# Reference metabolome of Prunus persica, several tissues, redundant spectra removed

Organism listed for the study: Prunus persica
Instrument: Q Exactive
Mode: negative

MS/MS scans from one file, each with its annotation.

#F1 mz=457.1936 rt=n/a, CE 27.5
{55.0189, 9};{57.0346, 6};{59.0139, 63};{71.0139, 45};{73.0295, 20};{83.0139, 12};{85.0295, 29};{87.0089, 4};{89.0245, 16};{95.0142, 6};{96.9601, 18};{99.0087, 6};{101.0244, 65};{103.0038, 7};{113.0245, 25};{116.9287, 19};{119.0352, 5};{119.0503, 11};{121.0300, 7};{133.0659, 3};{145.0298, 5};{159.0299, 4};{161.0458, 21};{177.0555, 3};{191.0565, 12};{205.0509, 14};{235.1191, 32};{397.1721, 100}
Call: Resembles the [M+CH3COO]- spectrum of Trehalose (OCC1OC(OC2OC(CO)C(O)C(O)C2O)C(O)C(O)C1O, m/z 401.1301); the precursor differs by +C4H8. (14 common, 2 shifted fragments) Likely C16H30O11, observed as [M+CH3COO]-. The formula is firmer than the structure.
Peaks: 55.0189 = C3H3O-; 57.0346 = C3H5O-; 59.0139 = C2H3O2-; 71.0139 = C3H3O2-; 73.0295 = C3H5O2-; 83.0139 = C4H3O2-; 85.0295 = C4H5O2-; 87.0089 = C3H3O3-; 89.0245 = C3H5O3-; 95.0142 = C5H3O2-; 101.0244 = C4H5O3-; 113.0245 = C5H5O3-; 119.0352 = C4H7O4-; 161.0458 = C6H9O5-; 235.1191 = C10H19O6-; 397.1721 = C16H29O11- (loss of C2H4O2)

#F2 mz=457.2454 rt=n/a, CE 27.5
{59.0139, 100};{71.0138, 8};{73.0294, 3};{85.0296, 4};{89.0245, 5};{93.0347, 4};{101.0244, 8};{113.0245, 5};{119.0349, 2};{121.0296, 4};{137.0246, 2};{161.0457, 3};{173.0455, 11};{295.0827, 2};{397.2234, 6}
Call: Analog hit: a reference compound | CC1=CC2C(CC1OC1OC(CO)C(O)C(O)C1O)C(C)CC(=O)C2C(C)C | [M+HCOO]- | delta +14.0157 | +CH2. (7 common, 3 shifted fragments) Likely C22H36O7, observed as [M+HCOO]-. Probably one more CH2 (methylated form or homolog); the site is not known.
Peaks: 59.0139 = C2H3O2-; 71.0138 = C3H3O2-; 73.0294 = C3H5O2-; 85.0296 = C4H5O2-; 89.0245 = C3H5O3-; 101.0244 = C4H5O3-; 113.0245 = C5H5O3-; 161.0457 = C6H9O5-; 173.0455 = C7H9O5-; 397.2234 = C21H33O7- (loss of C2H4O2)

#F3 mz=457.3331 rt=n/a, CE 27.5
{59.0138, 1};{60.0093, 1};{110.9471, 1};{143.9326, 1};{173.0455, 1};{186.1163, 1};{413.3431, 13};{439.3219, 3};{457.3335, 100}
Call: Ion formula C29H45O4-; adduct and structure open.
Peaks: 59.0138 = C2H3O2-; 413.3431 = C28H45O2- (loss of CO2); 439.3219 = C29H43O3- (loss of H2O); 457.3335 = C29H45O4- precursor

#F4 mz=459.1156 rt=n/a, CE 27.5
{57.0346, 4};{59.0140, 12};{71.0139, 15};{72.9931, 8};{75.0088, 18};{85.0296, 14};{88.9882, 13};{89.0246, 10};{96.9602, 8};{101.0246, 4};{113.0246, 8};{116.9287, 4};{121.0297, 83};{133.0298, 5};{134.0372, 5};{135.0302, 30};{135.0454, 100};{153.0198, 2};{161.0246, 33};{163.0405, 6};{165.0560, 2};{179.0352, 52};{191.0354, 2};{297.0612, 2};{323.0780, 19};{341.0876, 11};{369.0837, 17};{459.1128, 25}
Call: Ion C19H23O13-, likely [M-H]- of C19H24O13; structure open.
Peaks: 59.0140 = C2H3O2-; 71.0139 = C3H3O2-; 72.9931 = C2HO3-; 75.0088 = C2H3O3-; 85.0296 = C4H5O2-; 88.9882 = C2HO4-; 89.0246 = C3H5O3-; 113.0246 = C5H5O3-; 121.0297 = C7H5O2-; 133.0298 = C8H5O2-; 135.0302 = C4H7O5-; 135.0454 = C8H7O2-; 161.0246 = C9H5O3-; 163.0405 = C9H7O3-; 179.0352 = C9H7O4-; 323.0780 = C15H15O8- (loss of C4H8O5); 341.0876 = C15H17O9- (loss of C4H6O4); 369.0837 = C16H17O10- (loss of C3H6O3); 459.1128 = C19H23O13- precursor

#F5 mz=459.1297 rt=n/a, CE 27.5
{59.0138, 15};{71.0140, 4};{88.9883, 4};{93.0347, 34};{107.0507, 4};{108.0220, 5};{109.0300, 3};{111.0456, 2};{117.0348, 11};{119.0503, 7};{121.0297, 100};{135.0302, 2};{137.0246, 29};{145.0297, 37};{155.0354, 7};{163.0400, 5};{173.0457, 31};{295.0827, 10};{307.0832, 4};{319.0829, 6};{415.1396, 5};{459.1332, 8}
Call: Ion C23H23O10-, likely [M-H]- of C23H24O10; structure open.
Peaks: 59.0138 = C2H3O2-; 93.0347 = C6H5O-; 117.0348 = C8H5O-; 119.0503 = C8H7O-; 121.0297 = C7H5O2-; 137.0246 = C7H5O3-; 145.0297 = C9H5O2-; 155.0354 = C7H7O4-; 163.0400 = C9H7O3-; 173.0457 = C7H9O5-; 295.0827 = C14H15O7- (loss of C9H8O3); 307.0832 = C15H15O7- (loss of C8H8O3); 319.0829 = C16H15O7- (loss of C7H8O3); 415.1396 = C22H23O8- (loss of CO2); 459.1332 = C23H23O10- precursor

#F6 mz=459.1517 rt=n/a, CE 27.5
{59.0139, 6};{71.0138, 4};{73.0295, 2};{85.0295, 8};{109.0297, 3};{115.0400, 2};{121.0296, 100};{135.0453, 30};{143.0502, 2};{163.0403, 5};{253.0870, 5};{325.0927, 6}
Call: Ion formula C20H27O12-; adduct and structure open.
Peaks: 59.0139 = C2H3O2-; 85.0295 = C4H5O2-; 121.0296 = C7H5O2-; 135.0453 = C8H7O2-; 163.0403 = C9H7O3-; 325.0927 = C15H17O8- (loss of C5H10O4)

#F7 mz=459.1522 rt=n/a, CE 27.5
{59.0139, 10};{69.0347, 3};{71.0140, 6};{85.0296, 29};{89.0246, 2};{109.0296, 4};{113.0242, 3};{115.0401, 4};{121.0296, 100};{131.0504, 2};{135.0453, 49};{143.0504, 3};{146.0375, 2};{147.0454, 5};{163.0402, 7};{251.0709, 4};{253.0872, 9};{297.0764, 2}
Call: Ion formula C20H27O12-; adduct and structure open.
Peaks: 59.0139 = C2H3O2-; 71.0140 = C3H3O2-; 85.0296 = C4H5O2-; 121.0296 = C7H5O2-; 135.0453 = C8H7O2-; 147.0454 = C9H7O2-; 163.0402 = C9H7O3-

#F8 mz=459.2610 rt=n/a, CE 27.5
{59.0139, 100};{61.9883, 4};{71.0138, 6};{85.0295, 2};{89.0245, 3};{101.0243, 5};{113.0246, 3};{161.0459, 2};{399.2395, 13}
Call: Ion formula C23H39O9-; adduct and structure open.
Peaks: 59.0139 = C2H3O2-; 71.0138 = C3H3O2-; 101.0243 = C4H5O3-; 399.2395 = C21H35O7- (loss of C2H4O2)

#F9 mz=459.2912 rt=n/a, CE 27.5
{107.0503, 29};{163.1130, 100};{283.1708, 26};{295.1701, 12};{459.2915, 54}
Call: Ion C31H39O3-, likely [M-H]- of C31H40O3; structure open.
Peaks: 107.0503 = C7H7O-; 163.1130 = C11H15O-; 283.1708 = C19H23O2- (loss of C12H16O); 295.1701 = C20H23O2- (loss of C11H16O); 459.2915 = C31H39O3- precursor
Ranked candidates for C31H40O3 [M-H]-: Cc1cc(Cc2cc(C)cc(C(C)(C)C)c2O)c(O)c(Cc2cc(C)cc(C(C)(C)C)c2O)c1 0.48; CCCCc1cc(C)cc(Cc2cc(C)cc(Cc3cc(C)cc(CCCC)c3O)c2O)c1O 0.05; something else 0.47

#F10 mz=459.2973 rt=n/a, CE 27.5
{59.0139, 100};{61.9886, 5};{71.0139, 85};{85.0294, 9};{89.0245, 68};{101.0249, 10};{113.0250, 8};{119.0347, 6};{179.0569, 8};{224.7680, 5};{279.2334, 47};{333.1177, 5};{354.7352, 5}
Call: Ion C24H43O8-, likely [M-H]- of C24H44O8; structure open.
Peaks: 59.0139 = C2H3O2-; 71.0139 = C3H3O2-; 85.0294 = C4H5O2-; 89.0245 = C3H5O3-; 101.0249 = C4H5O3-; 113.0250 = C5H5O3-; 119.0347 = C4H7O4-; 179.0569 = C6H11O6-; 279.2334 = C18H31O2- (loss of C6H12O6)
Ranked candidates for C24H44O8 [M-H]-: CCCCCCCCC=CCCCCCC(CC(=O)O)OC1OC(CO)C(O)C(O)C1O 0.07; CCCCCCC(CC=CCCCCCCCC(=O)O)OC1OC(CO)C(O)C(O)C1O (in silico) 0.06; CCCCCC=CCC=CCCCCCCCC(=O)OC(O)C(O)C(O)C(O)C(O)CO 0.05; CCCCCCCCC=CC(CCCCCCC(=O)O)OC1OC(CO)C(O)C(O)C1O (in silico) 0.03; something else 0.79

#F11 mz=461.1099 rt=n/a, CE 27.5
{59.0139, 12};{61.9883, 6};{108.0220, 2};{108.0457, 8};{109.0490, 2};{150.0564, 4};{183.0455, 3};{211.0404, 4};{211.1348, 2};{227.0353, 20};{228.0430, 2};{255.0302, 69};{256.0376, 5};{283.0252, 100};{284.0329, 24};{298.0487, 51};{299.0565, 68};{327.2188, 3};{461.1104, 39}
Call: Ion C22H21O11-, likely [M-H]- of C22H22O11; structure open. Class: Flavonoids.
Peaks: 59.0139 = C2H3O2-; 211.0404 = C13H7O3-; 227.0353 = C13H7O4-; 284.0329 = C15H8O6-•; 298.0487 = C16H10O6-•; 299.0565 = C16H11O6- (loss of C6H10O5); 461.1104 = C22H21O11- precursor
Ranked candidates for C22H22O11 [M-H]-: COc1cc(O)c2c(=O)c(OC3OC(CO)C(O)C(O)C3O)c(-c3ccc(O)cc3)oc2c1 0.33; something else 0.67

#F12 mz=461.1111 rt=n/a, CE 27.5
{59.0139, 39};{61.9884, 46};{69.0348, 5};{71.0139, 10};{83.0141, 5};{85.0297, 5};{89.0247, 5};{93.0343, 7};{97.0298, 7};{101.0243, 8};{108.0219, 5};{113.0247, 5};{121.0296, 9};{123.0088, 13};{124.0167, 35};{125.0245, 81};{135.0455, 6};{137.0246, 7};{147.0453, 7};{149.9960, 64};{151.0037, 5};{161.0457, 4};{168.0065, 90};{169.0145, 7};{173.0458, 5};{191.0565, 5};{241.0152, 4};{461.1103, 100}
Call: Ion formula C22H21O11-; adduct and structure open.
Peaks: 59.0139 = C2H3O2-; 69.0348 = C4H5O-; 71.0139 = C3H3O2-; 83.0141 = C4H3O2-; 85.0297 = C4H5O2-; 89.0247 = C3H5O3-; 93.0343 = C6H5O-; 97.0298 = C5H5O2-; 101.0243 = C4H5O3-; 113.0247 = C5H5O3-; 121.0296 = C7H5O2-; 124.0167 = C6H4O3-•; 125.0245 = C6H5O3-; 135.0455 = C8H7O2-; 137.0246 = C7H5O3-; 147.0453 = C9H7O2-; 161.0457 = C6H9O5-; 168.0065 = C7H4O5-•; 169.0145 = C7H5O5-; 173.0458 = C7H9O5-; 191.0565 = C7H11O6-; 461.1103 = C22H21O11- precursor

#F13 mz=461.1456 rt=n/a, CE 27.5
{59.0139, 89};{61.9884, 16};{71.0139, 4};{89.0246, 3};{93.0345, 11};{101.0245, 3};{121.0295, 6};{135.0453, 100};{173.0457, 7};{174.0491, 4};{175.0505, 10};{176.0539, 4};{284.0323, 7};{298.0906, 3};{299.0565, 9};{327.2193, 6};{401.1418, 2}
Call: Ion formula C23H25O10-; adduct and structure open.
Peaks: 59.0139 = C2H3O2-; 93.0345 = C6H5O-; 121.0295 = C7H5O2-; 135.0453 = C8H7O2-; 173.0457 = C7H9O5-; 299.0565 = C16H11O6- (loss of C7H14O4)

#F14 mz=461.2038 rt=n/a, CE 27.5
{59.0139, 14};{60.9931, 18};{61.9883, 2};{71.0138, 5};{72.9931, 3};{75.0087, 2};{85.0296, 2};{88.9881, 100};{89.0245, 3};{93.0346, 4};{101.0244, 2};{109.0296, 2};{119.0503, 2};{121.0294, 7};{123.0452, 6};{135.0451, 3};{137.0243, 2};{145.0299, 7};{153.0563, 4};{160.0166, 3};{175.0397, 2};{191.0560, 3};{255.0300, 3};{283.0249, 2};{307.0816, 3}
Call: Ion formula C21H33O11-; adduct and structure open.
Peaks: 59.0139 = C2H3O2-; 60.9931 = CHO3-; 71.0138 = C3H3O2-; 88.9881 = C2HO4-; 121.0294 = C7H5O2-; 123.0452 = C7H7O2-; 145.0299 = C9H5O2-; 153.0563 = C8H9O3-

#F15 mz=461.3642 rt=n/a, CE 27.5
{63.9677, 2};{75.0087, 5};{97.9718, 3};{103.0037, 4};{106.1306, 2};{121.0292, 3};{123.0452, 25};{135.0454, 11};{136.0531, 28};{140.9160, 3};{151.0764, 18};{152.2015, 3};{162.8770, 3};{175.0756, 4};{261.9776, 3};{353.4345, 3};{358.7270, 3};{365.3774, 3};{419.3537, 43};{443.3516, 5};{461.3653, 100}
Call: Ion formula C29H49O4-; adduct and structure open. Class: Prenol lipids.
Peaks: 75.0087 = C2H3O3-; 103.0037 = C3H3O4-; 121.0292 = C7H5O2-; 123.0452 = C7H7O2-; 135.0454 = C8H7O2-; 136.0531 = C8H8O2-•; 151.0764 = C9H11O2-; 419.3537 = C27H47O3- (loss of C2H2O); 461.3653 = C29H49O4- precursor

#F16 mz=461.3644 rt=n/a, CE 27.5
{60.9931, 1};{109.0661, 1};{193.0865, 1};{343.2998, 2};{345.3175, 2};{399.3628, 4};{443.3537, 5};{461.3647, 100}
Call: Ion formula C29H49O4-; adduct and structure open.
Peaks: 60.9931 = CHO3-; 109.0661 = C7H9O-; 193.0865 = C11H13O3-; 343.2998 = C24H39O- (loss of C5H10O3); 345.3175 = C24H41O- (loss of C5H8O3); 399.3628 = C28H47O- (loss of CH2O3); 443.3537 = C29H47O3- (loss of H2O); 461.3647 = C29H49O4- precursor

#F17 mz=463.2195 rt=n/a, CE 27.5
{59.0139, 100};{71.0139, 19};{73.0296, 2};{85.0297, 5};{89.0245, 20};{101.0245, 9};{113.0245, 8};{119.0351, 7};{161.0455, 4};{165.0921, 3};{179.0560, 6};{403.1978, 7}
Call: Ion formula C21H35O11-; adduct and structure open. Class: Prenol lipids.
Peaks: 59.0139 = C2H3O2-; 71.0139 = C3H3O2-; 85.0297 = C4H5O2-; 89.0245 = C3H5O3-; 101.0245 = C4H5O3-; 113.0245 = C5H5O3-; 119.0351 = C4H7O4-; 161.0455 = C6H9O5-; 179.0560 = C6H11O6-; 403.1978 = C19H31O9- (loss of C2H4O2)

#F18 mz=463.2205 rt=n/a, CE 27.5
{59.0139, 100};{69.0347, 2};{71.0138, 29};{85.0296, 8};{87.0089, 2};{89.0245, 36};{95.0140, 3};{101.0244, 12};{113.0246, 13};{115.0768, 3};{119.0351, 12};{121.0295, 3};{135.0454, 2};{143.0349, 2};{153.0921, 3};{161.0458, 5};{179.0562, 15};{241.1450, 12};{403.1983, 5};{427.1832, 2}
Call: Ion formula C21H35O11-; adduct and structure open. Class: Prenol lipids.
Peaks: 59.0139 = C2H3O2-; 71.0138 = C3H3O2-; 85.0296 = C4H5O2-; 89.0245 = C3H5O3-; 101.0244 = C4H5O3-; 113.0246 = C5H5O3-; 119.0351 = C4H7O4-; 161.0458 = C6H9O5-; 179.0562 = C6H11O6-; 241.1450 = C13H21O4-; 403.1983 = C19H31O9- (loss of C2H4O2)

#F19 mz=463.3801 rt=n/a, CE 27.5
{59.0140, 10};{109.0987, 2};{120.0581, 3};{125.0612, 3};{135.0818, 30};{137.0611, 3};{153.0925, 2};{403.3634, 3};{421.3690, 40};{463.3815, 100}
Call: Ion formula C29H51O4-; adduct and structure open.
Peaks: 59.0140 = C2H3O2-; 125.0612 = C7H9O2-; 135.0818 = C9H11O-; 137.0611 = C8H9O2-; 153.0925 = C9H13O2-; 421.3690 = C27H49O3- (loss of C2H2O); 463.3815 = C29H51O4- precursor

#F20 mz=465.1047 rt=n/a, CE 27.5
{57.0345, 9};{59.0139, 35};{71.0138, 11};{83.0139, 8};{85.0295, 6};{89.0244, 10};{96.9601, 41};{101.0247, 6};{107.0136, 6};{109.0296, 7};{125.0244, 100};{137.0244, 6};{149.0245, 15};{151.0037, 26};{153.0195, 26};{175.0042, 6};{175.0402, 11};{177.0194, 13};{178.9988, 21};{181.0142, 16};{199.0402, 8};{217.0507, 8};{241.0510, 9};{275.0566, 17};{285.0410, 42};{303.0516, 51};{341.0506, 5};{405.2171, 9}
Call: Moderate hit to Taxifolin 7-glucoside, O=C1c2c(O)cc(OC3OC(CO)C(O)C(O)C3O)cc2OC(c2ccc(O)c(O)c2)C1O; C21H22O12 as [M-H]-. The formula is firmer than the structure.
Peaks: 57.0345 = C3H5O-; 83.0139 = C4H3O2-; 109.0296 = C6H5O2-; 125.0244 = C6H5O3-; 137.0244 = C7H5O3-; 149.0245 = C8H5O3-; 153.0195 = C7H5O4-; 175.0402 = C10H7O3-; 177.0194 = C9H5O4-; 181.0142 = C8H5O5-; 199.0402 = C12H7O3-; 217.0507 = C12H9O4-; 241.0510 = C14H9O4-; 275.0566 = C14H11O6- (loss of C7H10O6); 285.0410 = C15H9O6- (loss of C6H12O6); 303.0516 = C15H11O7- (loss of C6H10O5); 341.0506 = C14H13O10- (loss of C7H8O2)
